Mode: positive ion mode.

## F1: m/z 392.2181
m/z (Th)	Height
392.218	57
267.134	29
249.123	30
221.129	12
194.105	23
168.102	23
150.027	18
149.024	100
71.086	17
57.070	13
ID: Best ion formula, uncertain: C20H30N3O5+. (p = 0.54). Retention 2.9 min.
Peaks: 392.218 C20H30N3O5+ (precursor); 267.134 C13H19N2O4+; 249.123 C13H17N2O3+; 221.129 C12H17N2O2+; 194.105 C10H14N2O2+•; 168.102 C9H14NO2+; 149.024 C8H5O3+; 71.086 C5H11+; 57.070 C4H9+

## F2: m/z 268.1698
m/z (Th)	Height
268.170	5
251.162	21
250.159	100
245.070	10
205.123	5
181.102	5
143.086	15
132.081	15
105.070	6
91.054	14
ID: C18H21NO, seen as [M+H]+; assigned to Azacyclonol, OC(c1ccccc1)(c1ccccc1)C1CCNCC1. (p = 0.95). Retention 3.1 min.
Possible structures for C18H21NO [M+H]+ (probability): Azacyclonol, OC(c1ccccc1)(c1ccccc1)C1CCNCC1: 95%; something else: 5%
Peaks: 268.170 C18H22NO+ (precursor); 250.159 C18H20N+ loss of H2O; 181.102 C14H13+ loss of C4H9NO; 143.086 C11H11+; 132.081 C9H10N+; 105.070 C8H9+; 91.054 C7H7+

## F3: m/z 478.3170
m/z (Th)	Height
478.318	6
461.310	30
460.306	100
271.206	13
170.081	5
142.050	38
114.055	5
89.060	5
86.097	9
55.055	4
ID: Composition C27H44NO6+; not identified further. (p = 1.00). Retention 3.0 min.
Peaks: 478.318 C27H44NO6+ (precursor); 460.306 C27H42NO5+ loss of H2O; 271.206 C19H27O+; 170.081 C8H12NO3+; 142.050 C6H8NO3+; 114.055 C5H8NO2+; 86.097 C5H12N+; 55.055 C4H7+

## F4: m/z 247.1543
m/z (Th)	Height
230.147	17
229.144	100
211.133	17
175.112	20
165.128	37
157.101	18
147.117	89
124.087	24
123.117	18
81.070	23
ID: Likely formula C12H22O5 ([M+H]+, ion C12H23O5+). (p = 0.98). Retention 3.1 min.
Possible structures for C12H22O5 [M+H]+ (probability): 3-hydroxydodecanedioic acid, O=C(O)CCCCCCCCC(O)CC(=O)O: 30%; 6-hydroxydodecanedioic acid, O=C(O)CCCCCC(O)CCCCC(=O)O: 8%; 5-hydroxydodecanedioic acid, O=C(O)CCCCCCC(O)CCCC(=O)O: 5%; something else: 57%
Peaks: 229.144 C12H21O4+ loss of H2O; 211.133 C12H19O3+ loss of 2 H2O; 175.112 C12H15O+ loss of H8O4; 165.128 C11H17O+ loss of CH6O4; 157.101 C12H13+ loss of H10O5; 147.117 C11H15+; 123.117 C9H15+; 81.070 C6H9+

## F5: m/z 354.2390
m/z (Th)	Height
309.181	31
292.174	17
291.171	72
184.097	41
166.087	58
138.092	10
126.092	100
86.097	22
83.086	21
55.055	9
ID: Composition C18H32N3O4+; not identified further. (p = 0.96). Retention 3.0 min.
Peaks: 309.181 C16H25N2O4+ loss of C2H7N; 291.171 C16H23N2O3+ loss of C2H9NO; 184.097 C9H14NO3+; 166.087 C9H12NO2+; 138.092 C8H12NO+; 126.092 C7H12NO+; 86.097 C5H12N+; 83.086 C6H11+; 55.055 C4H7+

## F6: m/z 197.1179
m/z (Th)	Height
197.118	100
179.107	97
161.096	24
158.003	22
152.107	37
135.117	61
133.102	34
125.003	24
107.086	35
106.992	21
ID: Composition C11H17O3+; not identified further. (p = 0.92). Retention 2.9 min.
Possible structures for C11H16O3 [M+H]+ (probability): Loliolide, CC1(C)CC(O)CC2(C)OC(=O)C=C12: 19%; something else: 81%
Peaks: 197.118 C11H17O3+ (precursor); 179.107 C11H15O2+ loss of H2O; 161.096 C11H13O+ loss of 2 H2O; 135.117 C10H15+ loss of CH2O3; 133.102 C10H13+ loss of CH2O2 + H2O; 107.086 C8H11+ loss of C3H6O3

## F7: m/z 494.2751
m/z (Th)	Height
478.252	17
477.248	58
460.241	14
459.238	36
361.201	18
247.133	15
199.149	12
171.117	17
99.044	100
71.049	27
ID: Likely formula C26H36O8 ([M+NH4]+, ion C26H40NO8+). (p = 0.98). Retention 3.2 min.
Peaks: 477.248 C26H37O8+ loss of NH3; 459.238 C26H35O7+ loss of H2O + NH3; 361.201 C21H29O5+; 247.133 C15H19O3+; 199.149 C15H19+; 171.117 C13H15+; 99.044 C5H7O2+; 71.049 C4H7O+

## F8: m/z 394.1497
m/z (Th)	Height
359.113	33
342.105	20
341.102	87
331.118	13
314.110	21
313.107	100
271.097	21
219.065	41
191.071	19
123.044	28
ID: Likely formula C19H20O8 ([M+NH4]+, ion C19H24NO8+). (p = 0.97). Retention 3.0 min.
Peaks: 359.113 C19H19O7+ loss of H2O + NH3; 341.102 C19H17O6+ loss of 2 H2O + NH3; 331.118 C18H19O6+ loss of CH5NO2; 313.107 C18H17O5+ loss of CH7NO3; 271.097 C16H15O4+; 219.065 C12H11O4+; 191.071 C11H11O3+; 123.044 C7H7O2+

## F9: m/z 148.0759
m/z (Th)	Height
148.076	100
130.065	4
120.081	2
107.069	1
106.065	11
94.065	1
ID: Likely formula C9H9NO ([M+H]+, ion C9H10NO+). (p = 1.00). Retention 2.9 min.
Possible structures for C9H9NO [M+H]+ (probability): O=C1CCc2ccccc2N1: 49%; something else: 51%
Peaks: 148.076 C9H10NO+ (precursor); 130.065 C9H8N+ loss of H2O; 120.081 C8H10N+ loss of CO; 106.065 C7H8N+ loss of C2H2O; 94.065 C6H8N+ loss of C3H2O

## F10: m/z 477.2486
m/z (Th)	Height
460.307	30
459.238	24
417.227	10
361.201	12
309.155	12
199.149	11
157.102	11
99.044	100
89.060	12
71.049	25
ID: Composition C26H37O8+; not identified further. (p = 0.99). Retention 3.2 min.
Peaks: 459.238 C26H35O7+ loss of H2O; 417.227 C24H33O6+ loss of C2H4O2; 361.201 C21H29O5+; 309.155 C13H25O8+; 199.149 C15H19+; 157.102 C12H13+; 99.044 C5H7O2+; 89.060 C4H9O2+; 71.049 C4H7O+

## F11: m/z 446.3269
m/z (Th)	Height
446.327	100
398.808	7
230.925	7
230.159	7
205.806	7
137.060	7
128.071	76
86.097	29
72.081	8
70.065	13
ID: Composition C27H44NO4+; not identified further. (p = 0.91). Retention 2.8 min.
Peaks: 446.327 C27H44NO4+ (precursor); 137.060 C8H9O2+; 128.071 C6H10NO2+; 86.097 C5H12N+; 72.081 C4H10N+; 70.065 C4H8N+

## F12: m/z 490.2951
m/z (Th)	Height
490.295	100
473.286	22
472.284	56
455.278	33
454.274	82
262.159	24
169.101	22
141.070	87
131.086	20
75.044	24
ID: Level 4: C31H40NO4+. Retention 3.3 min.
Peaks: 490.295 C31H40NO4+ (precursor); 472.284 C31H38NO3+ loss of H2O; 454.274 C31H36NO2+ loss of 2 H2O; 262.159 C19H20N+; 169.101 C13H13+; 141.070 C11H9+; 131.086 C10H11+; 75.044 C3H7O2+

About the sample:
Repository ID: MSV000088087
